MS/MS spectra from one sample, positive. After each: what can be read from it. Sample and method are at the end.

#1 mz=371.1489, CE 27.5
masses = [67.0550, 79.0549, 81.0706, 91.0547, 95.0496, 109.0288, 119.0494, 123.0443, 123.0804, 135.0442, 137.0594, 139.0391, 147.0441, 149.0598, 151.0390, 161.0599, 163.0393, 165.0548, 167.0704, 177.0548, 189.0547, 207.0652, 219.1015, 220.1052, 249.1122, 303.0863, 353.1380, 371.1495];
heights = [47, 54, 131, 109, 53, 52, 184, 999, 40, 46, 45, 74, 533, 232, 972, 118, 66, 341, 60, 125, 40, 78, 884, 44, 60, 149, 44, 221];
Composition C21H23O6+; not identified further. Class: Flavonoids.
Fragment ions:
- 67.0550 C5H7+
- 79.0549 C6H7+
- 81.0706 C6H9+
- 91.0547 C7H7+
- 95.0496 C6H7O+
- 109.0288 C6H5O2+
- 119.0494 C8H7O+
- 123.0443 C7H7O2+
- 123.0804 C8H11O+
- 135.0442 C8H7O2+
- 137.0594 C8H9O2+
- 139.0391 C7H7O3+
- 147.0441 C9H7O2+
- 149.0598 C9H9O2+
- 151.0390 C8H7O3+
- 161.0599 C10H9O2+
- 163.0393 C9H7O3+
- 165.0548 C9H9O3+
- 167.0704 C9H11O3+
- 177.0548 C10H9O3+
- 189.0547 C11H9O3+
- 207.0652 C11H11O4+
- 219.1015 C13H15O3+
- 249.1122 C14H17O4+
- 303.0863 C16H15O6+ (C5H8 lost)
- 353.1380 C21H21O5+ (H2O lost)
- 371.1495 C21H23O6+ precursor

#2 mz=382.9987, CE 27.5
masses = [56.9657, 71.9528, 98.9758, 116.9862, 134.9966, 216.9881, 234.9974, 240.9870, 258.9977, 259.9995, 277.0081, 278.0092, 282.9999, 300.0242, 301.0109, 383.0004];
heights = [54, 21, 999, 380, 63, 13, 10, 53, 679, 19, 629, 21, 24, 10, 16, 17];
Unassigned.

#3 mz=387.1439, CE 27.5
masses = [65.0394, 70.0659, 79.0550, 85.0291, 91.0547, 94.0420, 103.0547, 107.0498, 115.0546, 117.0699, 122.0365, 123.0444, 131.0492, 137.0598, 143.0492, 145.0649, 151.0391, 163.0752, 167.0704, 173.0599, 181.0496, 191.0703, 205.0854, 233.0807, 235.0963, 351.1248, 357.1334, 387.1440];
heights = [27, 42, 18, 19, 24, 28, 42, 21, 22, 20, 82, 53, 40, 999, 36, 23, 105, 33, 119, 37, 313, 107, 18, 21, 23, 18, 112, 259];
Composition C21H23O7+; not identified further.
Fragment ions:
- 103.0547 C8H7+
- 123.0444 C7H7O2+
- 131.0492 C9H7O+
- 137.0598 C8H9O2+
- 151.0391 C8H7O3+
- 167.0704 C9H11O3+
- 181.0496 C9H9O4+
- 191.0703 C11H11O3+
- 357.1334 C20H21O6+ (CH2O lost)
- 387.1440 C21H23O7+ precursor

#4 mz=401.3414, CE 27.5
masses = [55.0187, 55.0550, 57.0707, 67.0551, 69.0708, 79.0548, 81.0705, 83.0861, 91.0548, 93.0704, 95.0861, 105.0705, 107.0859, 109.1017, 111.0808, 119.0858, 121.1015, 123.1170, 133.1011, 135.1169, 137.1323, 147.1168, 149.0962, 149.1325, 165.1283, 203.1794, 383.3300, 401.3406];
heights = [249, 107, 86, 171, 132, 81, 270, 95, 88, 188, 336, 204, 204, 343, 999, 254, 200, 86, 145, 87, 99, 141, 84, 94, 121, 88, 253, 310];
Composition C27H45O2+; not identified further.
Fragment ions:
- 55.0187 C3H3O+
- 55.0550 C4H7+
- 57.0707 C4H9+
- 67.0551 C5H7+
- 69.0708 C5H9+
- 79.0548 C6H7+
- 81.0705 C6H9+
- 83.0861 C6H11+
- 91.0548 C7H7+
- 93.0704 C7H9+
- 95.0861 C7H11+
- 105.0705 C8H9+
- 107.0859 C8H11+
- 109.1017 C8H13+
- 111.0808 C7H11O+
- 119.0858 C9H11+
- 121.1015 C9H13+
- 123.1170 C9H15+
- 133.1011 C10H13+
- 135.1169 C10H15+
- 137.1323 C10H17+
- 147.1168 C11H15+
- 149.0962 C10H13O+
- 149.1325 C11H17+
- 165.1283 C11H17O+
- 203.1794 C15H23+
- 401.3406 C27H45O2+ precursor

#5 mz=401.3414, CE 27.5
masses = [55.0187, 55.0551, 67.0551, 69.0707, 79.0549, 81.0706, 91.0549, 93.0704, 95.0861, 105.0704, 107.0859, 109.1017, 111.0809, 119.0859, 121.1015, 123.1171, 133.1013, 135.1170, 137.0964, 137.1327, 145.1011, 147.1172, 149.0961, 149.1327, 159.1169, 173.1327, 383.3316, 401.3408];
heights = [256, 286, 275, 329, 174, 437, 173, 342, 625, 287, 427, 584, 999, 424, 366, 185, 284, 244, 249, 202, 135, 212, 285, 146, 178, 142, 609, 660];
Composition C27H45O2+; not identified further.
Fragment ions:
- 55.0187 C3H3O+
- 55.0551 C4H7+
- 67.0551 C5H7+
- 69.0707 C5H9+
- 79.0549 C6H7+
- 81.0706 C6H9+
- 91.0549 C7H7+
- 93.0704 C7H9+
- 95.0861 C7H11+
- 105.0704 C8H9+
- 107.0859 C8H11+
- 109.1017 C8H13+
- 111.0809 C7H11O+
- 119.0859 C9H11+
- 121.1015 C9H13+
- 123.1171 C9H15+
- 133.1013 C10H13+
- 135.1170 C10H15+
- 137.0964 C9H13O+
- 137.1327 C10H17+
- 145.1011 C11H13+
- 147.1172 C11H15+
- 149.0961 C10H13O+
- 149.1327 C11H17+
- 159.1169 C12H15+
- 173.1327 C13H17+
- 383.3316 C27H43O+ (H2O lost)
- 401.3408 C27H45O2+ precursor

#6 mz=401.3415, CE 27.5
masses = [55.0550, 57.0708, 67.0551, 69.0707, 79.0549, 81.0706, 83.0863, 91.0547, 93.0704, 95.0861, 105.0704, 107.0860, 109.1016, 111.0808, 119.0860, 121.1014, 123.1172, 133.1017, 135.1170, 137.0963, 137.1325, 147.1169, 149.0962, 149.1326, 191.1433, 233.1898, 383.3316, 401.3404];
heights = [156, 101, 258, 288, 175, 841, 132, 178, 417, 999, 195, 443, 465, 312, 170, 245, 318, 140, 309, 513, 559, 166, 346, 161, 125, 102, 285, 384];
Composition C27H45O2+; not identified further.
Fragment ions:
- 55.0550 C4H7+
- 57.0708 C4H9+
- 67.0551 C5H7+
- 69.0707 C5H9+
- 79.0549 C6H7+
- 81.0706 C6H9+
- 83.0863 C6H11+
- 91.0547 C7H7+
- 93.0704 C7H9+
- 95.0861 C7H11+
- 105.0704 C8H9+
- 107.0860 C8H11+
- 109.1016 C8H13+
- 111.0808 C7H11O+
- 119.0860 C9H11+
- 121.1014 C9H13+
- 123.1172 C9H15+
- 133.1017 C10H13+
- 135.1170 C10H15+
- 137.0963 C9H13O+
- 137.1325 C10H17+
- 147.1169 C11H15+
- 149.0962 C10H13O+
- 149.1326 C11H17+
- 191.1433 C13H19O+
- 233.1898 C16H25O+
- 383.3316 C27H43O+ (H2O lost)
- 401.3404 C27H45O2+ precursor
Structure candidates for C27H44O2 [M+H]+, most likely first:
- Gefarnate, CC(C)=CCCC(C)=CCCC(C)=CCCC(=O)OCC=C(C)CCC=C(C)C 17%
- CC(C)=CCCC(C)=CCCC(C)=CCC(CC=C(C)CCC=C(C)C)C(=O)O 12%
- CC(=O)C1(C)CCC2C(C)(CCC3(C)C4CC(C)(C)CCC4(C)CCC23C)C1=O 8%
- not listed 63%

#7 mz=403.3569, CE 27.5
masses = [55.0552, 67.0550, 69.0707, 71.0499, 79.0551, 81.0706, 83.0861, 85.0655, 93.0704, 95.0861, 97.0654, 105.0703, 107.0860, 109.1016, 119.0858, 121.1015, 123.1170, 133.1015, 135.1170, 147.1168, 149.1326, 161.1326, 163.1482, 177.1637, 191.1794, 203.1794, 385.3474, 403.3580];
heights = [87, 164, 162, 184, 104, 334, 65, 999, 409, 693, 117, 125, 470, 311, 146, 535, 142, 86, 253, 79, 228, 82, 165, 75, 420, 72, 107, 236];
Composition C27H47O2+; not identified further.
Fragment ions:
- 55.0552 C4H7+
- 67.0550 C5H7+
- 69.0707 C5H9+
- 71.0499 C4H7O+
- 79.0551 C6H7+
- 81.0706 C6H9+
- 83.0861 C6H11+
- 85.0655 C5H9O+
- 93.0704 C7H9+
- 95.0861 C7H11+
- 97.0654 C6H9O+
- 105.0703 C8H9+
- 107.0860 C8H11+
- 109.1016 C8H13+
- 119.0858 C9H11+
- 121.1015 C9H13+
- 123.1170 C9H15+
- 133.1015 C10H13+
- 135.1170 C10H15+
- 147.1168 C11H15+
- 149.1326 C11H17+
- 161.1326 C12H17+
- 163.1482 C12H19+
- 177.1637 C13H21+
- 191.1794 C14H23+
- 203.1794 C15H23+
- 385.3474 C27H45O+ (H2O lost)
- 403.3580 C27H47O2+ precursor

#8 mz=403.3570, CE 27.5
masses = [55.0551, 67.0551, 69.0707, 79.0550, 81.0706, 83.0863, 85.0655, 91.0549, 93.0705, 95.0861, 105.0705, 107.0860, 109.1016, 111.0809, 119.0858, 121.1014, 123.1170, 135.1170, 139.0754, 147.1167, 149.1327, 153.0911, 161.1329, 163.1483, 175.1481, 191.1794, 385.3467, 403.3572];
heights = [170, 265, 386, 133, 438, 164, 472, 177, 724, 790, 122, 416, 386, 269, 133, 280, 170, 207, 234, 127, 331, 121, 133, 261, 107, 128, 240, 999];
Composition C27H47O2+; not identified further.
Fragment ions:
- 55.0551 C4H7+
- 67.0551 C5H7+
- 69.0707 C5H9+
- 79.0550 C6H7+
- 81.0706 C6H9+
- 83.0863 C6H11+
- 85.0655 C5H9O+
- 91.0549 C7H7+
- 93.0705 C7H9+
- 95.0861 C7H11+
- 105.0705 C8H9+
- 107.0860 C8H11+
- 109.1016 C8H13+
- 111.0809 C7H11O+
- 119.0858 C9H11+
- 121.1014 C9H13+
- 123.1170 C9H15+
- 135.1170 C10H15+
- 139.0754 C8H11O2+
- 147.1167 C11H15+
- 149.1327 C11H17+
- 153.0911 C9H13O2+
- 161.1329 C12H17+
- 163.1483 C12H19+
- 175.1481 C13H19+
- 191.1794 C14H23+
- 385.3467 C27H45O+ (H2O lost)
- 403.3572 C27H47O2+ precursor

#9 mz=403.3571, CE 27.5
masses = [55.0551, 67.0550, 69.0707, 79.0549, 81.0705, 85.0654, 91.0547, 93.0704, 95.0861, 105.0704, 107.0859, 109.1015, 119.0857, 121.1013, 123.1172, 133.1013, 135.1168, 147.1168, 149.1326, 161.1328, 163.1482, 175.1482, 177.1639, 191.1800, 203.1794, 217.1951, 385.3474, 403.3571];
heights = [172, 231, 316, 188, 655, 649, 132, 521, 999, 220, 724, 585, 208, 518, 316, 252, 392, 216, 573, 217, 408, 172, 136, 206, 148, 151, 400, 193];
Composition C27H47O2+; not identified further.
Fragment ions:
- 55.0551 C4H7+
- 67.0550 C5H7+
- 69.0707 C5H9+
- 79.0549 C6H7+
- 81.0705 C6H9+
- 85.0654 C5H9O+
- 91.0547 C7H7+
- 93.0704 C7H9+
- 95.0861 C7H11+
- 105.0704 C8H9+
- 107.0859 C8H11+
- 109.1015 C8H13+
- 119.0857 C9H11+
- 121.1013 C9H13+
- 123.1172 C9H15+
- 133.1013 C10H13+
- 135.1168 C10H15+
- 147.1168 C11H15+
- 149.1326 C11H17+
- 161.1328 C12H17+
- 163.1482 C12H19+
- 175.1482 C13H19+
- 177.1639 C13H21+
- 191.1800 C14H23+
- 203.1794 C15H23+
- 217.1951 C16H25+
- 385.3474 C27H45O+ (H2O lost)
- 403.3571 C27H47O2+ precursor

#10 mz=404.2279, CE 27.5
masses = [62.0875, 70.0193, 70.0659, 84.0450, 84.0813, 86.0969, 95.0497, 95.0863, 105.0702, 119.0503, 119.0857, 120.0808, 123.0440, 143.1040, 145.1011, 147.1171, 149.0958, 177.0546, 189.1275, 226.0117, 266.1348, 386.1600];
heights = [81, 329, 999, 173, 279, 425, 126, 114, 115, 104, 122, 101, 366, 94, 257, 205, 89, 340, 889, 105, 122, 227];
Composition C19H34NO8+; not identified further.
Fragment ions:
- 95.0497 C6H7O+
- 95.0863 C7H11+
- 105.0702 C8H9+
- 119.0857 C9H11+
- 123.0440 C7H7O2+
- 145.1011 C11H13+
- 147.1171 C11H15+
- 149.0958 C10H13O+
- 177.0546 C10H9O3+
- 189.1275 C13H17O+

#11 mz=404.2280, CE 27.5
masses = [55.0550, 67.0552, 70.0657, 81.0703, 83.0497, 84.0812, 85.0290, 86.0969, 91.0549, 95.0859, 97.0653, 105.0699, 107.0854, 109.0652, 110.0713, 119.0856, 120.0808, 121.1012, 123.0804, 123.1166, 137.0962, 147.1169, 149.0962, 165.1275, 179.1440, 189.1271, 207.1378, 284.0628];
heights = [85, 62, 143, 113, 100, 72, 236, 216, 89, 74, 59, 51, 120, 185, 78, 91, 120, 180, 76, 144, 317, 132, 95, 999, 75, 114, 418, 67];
Composition C19H34NO8+; not identified further.
Fragment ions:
- 55.0550 C4H7+
- 67.0552 C5H7+
- 81.0703 C6H9+
- 83.0497 C5H7O+
- 85.0290 C4H5O2+
- 91.0549 C7H7+
- 95.0859 C7H11+
- 97.0653 C6H9O+
- 105.0699 C8H9+
- 107.0854 C8H11+
- 109.0652 C7H9O+
- 119.0856 C9H11+
- 121.1012 C9H13+
- 123.0804 C8H11O+
- 123.1166 C9H15+
- 137.0962 C9H13O+
- 147.1169 C11H15+
- 149.0962 C10H13O+
- 165.1275 C11H17O+
- 179.1440 C12H19O+
- 189.1271 C13H17O+
- 207.1378 C13H19O2+

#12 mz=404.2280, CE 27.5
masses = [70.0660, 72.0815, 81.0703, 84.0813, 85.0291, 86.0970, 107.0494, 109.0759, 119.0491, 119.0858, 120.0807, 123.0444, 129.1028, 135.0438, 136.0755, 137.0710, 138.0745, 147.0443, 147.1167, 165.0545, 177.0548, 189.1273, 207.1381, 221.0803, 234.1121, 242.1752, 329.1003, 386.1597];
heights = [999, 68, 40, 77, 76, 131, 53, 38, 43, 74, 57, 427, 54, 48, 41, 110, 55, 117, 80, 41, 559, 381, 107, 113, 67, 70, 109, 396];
Composition C19H34NO8+; not identified further.
Fragment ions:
- 81.0703 C6H9+
- 85.0291 C4H5O2+
- 107.0494 C7H7O+
- 119.0491 C8H7O+
- 119.0858 C9H11+
- 123.0444 C7H7O2+
- 135.0438 C8H7O2+
- 147.0443 C9H7O2+
- 147.1167 C11H15+
- 165.0545 C9H9O3+
- 177.0548 C10H9O3+
- 189.1273 C13H17O+
- 207.1381 C13H19O2+
- 221.0803 C12H13O4+
- 242.1752 C13H24NO3+

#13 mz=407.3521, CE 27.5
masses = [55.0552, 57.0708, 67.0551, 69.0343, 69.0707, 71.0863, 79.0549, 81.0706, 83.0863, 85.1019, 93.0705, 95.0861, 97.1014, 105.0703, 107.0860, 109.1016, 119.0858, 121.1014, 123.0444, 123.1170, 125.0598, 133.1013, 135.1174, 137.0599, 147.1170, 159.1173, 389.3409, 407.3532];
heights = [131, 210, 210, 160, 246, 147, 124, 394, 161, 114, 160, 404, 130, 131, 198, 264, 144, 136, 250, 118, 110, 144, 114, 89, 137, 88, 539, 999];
Composition C26H47O3+; not identified further.
Fragment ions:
- 55.0552 C4H7+
- 57.0708 C4H9+
- 67.0551 C5H7+
- 69.0343 C4H5O+
- 69.0707 C5H9+
- 71.0863 C5H11+
- 79.0549 C6H7+
- 81.0706 C6H9+
- 83.0863 C6H11+
- 85.1019 C6H13+
- 93.0705 C7H9+
- 95.0861 C7H11+
- 97.1014 C7H13+
- 105.0703 C8H9+
- 107.0860 C8H11+
- 109.1016 C8H13+
- 119.0858 C9H11+
- 121.1014 C9H13+
- 123.0444 C7H7O2+
- 123.1170 C9H15+
- 125.0598 C7H9O2+
- 133.1013 C10H13+
- 135.1174 C10H15+
- 137.0599 C8H9O2+
- 147.1170 C11H15+
- 159.1173 C12H15+
- 389.3409 C26H45O2+ (H2O lost)
- 407.3532 C26H47O3+ precursor

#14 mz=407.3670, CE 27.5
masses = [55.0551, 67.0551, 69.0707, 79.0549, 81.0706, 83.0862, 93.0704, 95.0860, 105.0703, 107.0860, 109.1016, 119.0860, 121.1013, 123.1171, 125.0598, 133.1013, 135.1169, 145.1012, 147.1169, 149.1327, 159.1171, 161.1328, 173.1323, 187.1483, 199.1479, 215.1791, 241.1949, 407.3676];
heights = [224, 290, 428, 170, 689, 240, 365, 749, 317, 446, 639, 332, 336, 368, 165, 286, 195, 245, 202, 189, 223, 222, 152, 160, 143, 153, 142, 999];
Composition C30H47+; not identified further.
Fragment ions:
- 55.0551 C4H7+
- 67.0551 C5H7+
- 69.0707 C5H9+
- 79.0549 C6H7+
- 81.0706 C6H9+
- 83.0862 C6H11+
- 93.0704 C7H9+
- 95.0860 C7H11+
- 105.0703 C8H9+
- 107.0860 C8H11+
- 109.1016 C8H13+
- 119.0860 C9H11+
- 121.1013 C9H13+
- 123.1171 C9H15+
- 133.1013 C10H13+
- 135.1169 C10H15+
- 145.1012 C11H13+
- 147.1169 C11H15+
- 149.1327 C11H17+
- 159.1171 C12H15+
- 161.1328 C12H17+
- 173.1323 C13H17+
- 187.1483 C14H19+
- 199.1479 C15H19+
- 215.1791 C16H23+
- 241.1949 C18H25+
- 407.3676 C30H47+ precursor

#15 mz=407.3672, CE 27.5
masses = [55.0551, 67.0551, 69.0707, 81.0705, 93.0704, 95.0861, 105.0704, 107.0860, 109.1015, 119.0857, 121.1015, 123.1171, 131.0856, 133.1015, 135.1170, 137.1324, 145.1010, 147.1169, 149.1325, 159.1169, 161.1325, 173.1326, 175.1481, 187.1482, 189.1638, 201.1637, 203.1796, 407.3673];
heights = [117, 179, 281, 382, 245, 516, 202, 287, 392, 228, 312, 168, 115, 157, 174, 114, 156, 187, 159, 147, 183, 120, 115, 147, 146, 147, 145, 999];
Composition C30H47+; not identified further.
Fragment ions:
- 55.0551 C4H7+
- 67.0551 C5H7+
- 69.0707 C5H9+
- 81.0705 C6H9+
- 93.0704 C7H9+
- 95.0861 C7H11+
- 105.0704 C8H9+
- 107.0860 C8H11+
- 109.1015 C8H13+
- 119.0857 C9H11+
- 121.1015 C9H13+
- 123.1171 C9H15+
- 131.0856 C10H11+
- 133.1015 C10H13+
- 135.1170 C10H15+
- 137.1324 C10H17+
- 145.1010 C11H13+
- 147.1169 C11H15+
- 149.1325 C11H17+
- 159.1169 C12H15+
- 161.1325 C12H17+
- 173.1326 C13H17+
- 175.1481 C13H19+
- 187.1482 C14H19+
- 189.1638 C14H21+
- 201.1637 C15H21+
- 203.1796 C15H23+
- 407.3673 C30H47+ precursor

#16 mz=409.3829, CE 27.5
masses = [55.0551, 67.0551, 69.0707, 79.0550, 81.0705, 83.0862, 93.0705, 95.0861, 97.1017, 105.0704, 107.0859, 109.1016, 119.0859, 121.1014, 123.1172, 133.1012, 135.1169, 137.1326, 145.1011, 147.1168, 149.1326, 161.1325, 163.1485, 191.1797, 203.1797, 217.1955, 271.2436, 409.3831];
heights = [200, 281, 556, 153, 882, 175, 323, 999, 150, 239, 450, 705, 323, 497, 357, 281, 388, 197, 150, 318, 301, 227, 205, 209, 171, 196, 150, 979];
Composition C30H49+; not identified further.
Fragment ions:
- 55.0551 C4H7+
- 67.0551 C5H7+
- 69.0707 C5H9+
- 79.0550 C6H7+
- 81.0705 C6H9+
- 83.0862 C6H11+
- 93.0705 C7H9+
- 95.0861 C7H11+
- 97.1017 C7H13+
- 105.0704 C8H9+
- 107.0859 C8H11+
- 109.1016 C8H13+
- 119.0859 C9H11+
- 121.1014 C9H13+
- 123.1172 C9H15+
- 133.1012 C10H13+
- 135.1169 C10H15+
- 137.1326 C10H17+
- 145.1011 C11H13+
- 147.1168 C11H15+
- 149.1326 C11H17+
- 161.1325 C12H17+
- 163.1485 C12H19+
- 191.1797 C14H23+
- 203.1797 C15H23+
- 217.1955 C16H25+
- 409.3831 C30H49+ precursor

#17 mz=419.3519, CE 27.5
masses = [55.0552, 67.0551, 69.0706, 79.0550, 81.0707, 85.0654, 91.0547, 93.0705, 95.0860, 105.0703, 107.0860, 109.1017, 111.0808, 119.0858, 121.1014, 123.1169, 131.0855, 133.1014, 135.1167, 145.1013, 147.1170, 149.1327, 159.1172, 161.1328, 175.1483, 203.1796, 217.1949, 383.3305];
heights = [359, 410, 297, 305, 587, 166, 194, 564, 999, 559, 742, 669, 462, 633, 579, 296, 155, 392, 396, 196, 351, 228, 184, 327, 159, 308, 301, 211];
Composition C27H47O3+; not identified further.
Fragment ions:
- 55.0552 C4H7+
- 67.0551 C5H7+
- 69.0706 C5H9+
- 79.0550 C6H7+
- 81.0707 C6H9+
- 85.0654 C5H9O+
- 91.0547 C7H7+
- 93.0705 C7H9+
- 95.0860 C7H11+
- 105.0703 C8H9+
- 107.0860 C8H11+
- 109.1017 C8H13+
- 111.0808 C7H11O+
- 119.0858 C9H11+
- 121.1014 C9H13+
- 123.1169 C9H15+
- 131.0855 C10H11+
- 133.1014 C10H13+
- 135.1167 C10H15+
- 145.1013 C11H13+
- 147.1170 C11H15+
- 149.1327 C11H17+
- 159.1172 C12H15+
- 161.1328 C12H17+
- 175.1483 C13H19+
- 203.1796 C15H23+
- 217.1949 C16H25+
- 383.3305 C27H43O+ (2 H2O lost)

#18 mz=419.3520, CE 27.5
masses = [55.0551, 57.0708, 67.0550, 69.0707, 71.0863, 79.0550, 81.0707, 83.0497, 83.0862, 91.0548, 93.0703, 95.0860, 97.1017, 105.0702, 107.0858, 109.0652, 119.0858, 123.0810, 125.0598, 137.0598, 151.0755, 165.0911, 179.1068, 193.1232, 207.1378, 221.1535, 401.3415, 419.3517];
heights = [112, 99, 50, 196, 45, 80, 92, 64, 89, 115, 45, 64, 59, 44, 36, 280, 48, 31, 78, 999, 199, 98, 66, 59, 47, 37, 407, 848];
Composition C27H47O3+; not identified further. Class: Prenol lipids.
Fragment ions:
- 55.0551 C4H7+
- 57.0708 C4H9+
- 67.0550 C5H7+
- 69.0707 C5H9+
- 71.0863 C5H11+
- 79.0550 C6H7+
- 81.0707 C6H9+
- 83.0497 C5H7O+
- 83.0862 C6H11+
- 91.0548 C7H7+
- 93.0703 C7H9+
- 95.0860 C7H11+
- 97.1017 C7H13+
- 105.0702 C8H9+
- 109.0652 C7H9O+
- 119.0858 C9H11+
- 125.0598 C7H9O2+
- 137.0598 C8H9O2+
- 151.0755 C9H11O2+
- 165.0911 C10H13O2+
- 179.1068 C11H15O2+
- 193.1232 C12H17O2+
- 207.1378 C13H19O2+
- 401.3415 C27H45O2+ (H2O lost)
- 419.3517 C27H47O3+ precursor

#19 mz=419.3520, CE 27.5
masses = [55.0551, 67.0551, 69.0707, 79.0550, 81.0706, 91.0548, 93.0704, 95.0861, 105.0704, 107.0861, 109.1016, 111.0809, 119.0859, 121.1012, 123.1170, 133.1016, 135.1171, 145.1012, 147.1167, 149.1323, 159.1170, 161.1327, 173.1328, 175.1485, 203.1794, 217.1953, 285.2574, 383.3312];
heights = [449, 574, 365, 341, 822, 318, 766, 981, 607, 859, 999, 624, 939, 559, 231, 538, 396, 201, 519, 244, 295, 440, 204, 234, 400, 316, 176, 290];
Composition C27H47O3+; not identified further. Class: Steroids and steroid derivatives.
Fragment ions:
- 55.0551 C4H7+
- 67.0551 C5H7+
- 69.0707 C5H9+
- 79.0550 C6H7+
- 81.0706 C6H9+
- 91.0548 C7H7+
- 93.0704 C7H9+
- 95.0861 C7H11+
- 105.0704 C8H9+
- 107.0861 C8H11+
- 109.1016 C8H13+
- 111.0809 C7H11O+
- 119.0859 C9H11+
- 121.1012 C9H13+
- 123.1170 C9H15+
- 133.1016 C10H13+
- 135.1171 C10H15+
- 145.1012 C11H13+
- 147.1167 C11H15+
- 149.1323 C11H17+
- 159.1170 C12H15+
- 161.1327 C12H17+
- 173.1328 C13H17+
- 175.1485 C13H19+
- 203.1794 C15H23+
- 217.1953 C16H25+
- 285.2574 C21H33+
- 383.3312 C27H43O+ (2 H2O lost)

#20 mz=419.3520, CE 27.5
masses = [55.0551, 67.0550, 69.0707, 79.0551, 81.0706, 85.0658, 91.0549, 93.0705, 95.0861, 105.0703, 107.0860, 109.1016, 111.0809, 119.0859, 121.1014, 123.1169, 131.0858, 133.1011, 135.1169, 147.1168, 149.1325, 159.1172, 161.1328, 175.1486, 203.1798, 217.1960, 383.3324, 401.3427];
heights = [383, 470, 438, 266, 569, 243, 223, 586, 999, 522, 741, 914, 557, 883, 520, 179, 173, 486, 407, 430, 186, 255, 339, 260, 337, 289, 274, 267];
Composition C27H47O3+; not identified further.
Fragment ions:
- 55.0551 C4H7+
- 67.0550 C5H7+
- 69.0707 C5H9+
- 79.0551 C6H7+
- 81.0706 C6H9+
- 85.0658 C5H9O+
- 91.0549 C7H7+
- 93.0705 C7H9+
- 95.0861 C7H11+
- 105.0703 C8H9+
- 107.0860 C8H11+
- 109.1016 C8H13+
- 111.0809 C7H11O+
- 119.0859 C9H11+
- 121.1014 C9H13+
- 123.1169 C9H15+
- 131.0858 C10H11+
- 133.1011 C10H13+
- 135.1169 C10H15+
- 147.1168 C11H15+
- 149.1325 C11H17+
- 159.1172 C12H15+
- 161.1328 C12H17+
- 175.1486 C13H19+
- 203.1798 C15H23+
- 217.1960 C16H25+
- 383.3324 C27H43O+ (2 H2O lost)
- 401.3427 C27H45O2+ (H2O lost)

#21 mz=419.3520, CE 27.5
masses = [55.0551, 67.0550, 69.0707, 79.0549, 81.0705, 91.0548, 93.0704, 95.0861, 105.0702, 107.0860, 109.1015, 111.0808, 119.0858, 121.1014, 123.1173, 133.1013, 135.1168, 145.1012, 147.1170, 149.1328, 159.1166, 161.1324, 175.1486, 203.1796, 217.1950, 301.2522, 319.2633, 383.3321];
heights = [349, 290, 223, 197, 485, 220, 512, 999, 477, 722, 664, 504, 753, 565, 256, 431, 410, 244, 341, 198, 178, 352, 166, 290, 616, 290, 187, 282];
Composition C27H47O3+; not identified further.
Fragment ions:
- 55.0551 C4H7+
- 67.0550 C5H7+
- 69.0707 C5H9+
- 79.0549 C6H7+
- 81.0705 C6H9+
- 91.0548 C7H7+
- 93.0704 C7H9+
- 95.0861 C7H11+
- 105.0702 C8H9+
- 107.0860 C8H11+
- 109.1015 C8H13+
- 111.0808 C7H11O+
- 119.0858 C9H11+
- 121.1014 C9H13+
- 123.1173 C9H15+
- 133.1013 C10H13+
- 135.1168 C10H15+
- 145.1012 C11H13+
- 147.1170 C11H15+
- 149.1328 C11H17+
- 159.1166 C12H15+
- 161.1324 C12H17+
- 175.1486 C13H19+
- 203.1796 C15H23+
- 217.1950 C16H25+
- 301.2522 C21H33O+
- 319.2633 C21H35O2+
- 383.3321 C27H43O+ (2 H2O lost)
Structure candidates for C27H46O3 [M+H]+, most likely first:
- CC1(C2CCC3(C)C2CCC2C4(C)CCC(O)C(C)(C)C4CCC23C)CCC(O)O1 (in silico) 6%
- CC1C(CCC(C)(O)CO)OC2CC3C4CCC5CCCCC5(C)C4CCC3(C)C21 4%
- CC1CCC(C2CCC3(C)C2C(O)CC2C4(C)CCC(O)C(C)(C)C4CCC23C)O1 4%
- not listed 86%

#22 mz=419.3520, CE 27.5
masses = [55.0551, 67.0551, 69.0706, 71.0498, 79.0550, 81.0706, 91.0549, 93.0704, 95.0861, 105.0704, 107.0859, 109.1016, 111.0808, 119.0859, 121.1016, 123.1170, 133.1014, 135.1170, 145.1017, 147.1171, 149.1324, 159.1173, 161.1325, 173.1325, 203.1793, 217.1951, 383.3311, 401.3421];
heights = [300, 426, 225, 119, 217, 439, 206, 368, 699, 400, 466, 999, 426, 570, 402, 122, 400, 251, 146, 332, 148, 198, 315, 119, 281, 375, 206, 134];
Composition C27H47O3+; not identified further.
Fragment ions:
- 55.0551 C4H7+
- 67.0551 C5H7+
- 69.0706 C5H9+
- 71.0498 C4H7O+
- 79.0550 C6H7+
- 81.0706 C6H9+
- 91.0549 C7H7+
- 93.0704 C7H9+
- 95.0861 C7H11+
- 105.0704 C8H9+
- 107.0859 C8H11+
- 109.1016 C8H13+
- 111.0808 C7H11O+
- 119.0859 C9H11+
- 121.1016 C9H13+
- 123.1170 C9H15+
- 133.1014 C10H13+
- 135.1170 C10H15+
- 145.1017 C11H13+
- 147.1171 C11H15+
- 149.1324 C11H17+
- 159.1173 C12H15+
- 161.1325 C12H17+
- 173.1325 C13H17+
- 203.1793 C15H23+
- 217.1951 C16H25+
- 383.3311 C27H43O+ (2 H2O lost)
- 401.3421 C27H45O2+ (H2O lost)

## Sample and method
Study organism: Tamarindus indica
Acquired on: Q Exactive
Title: Reference metabolome of Tamarindus indica, several tissues, redundant spectra removed
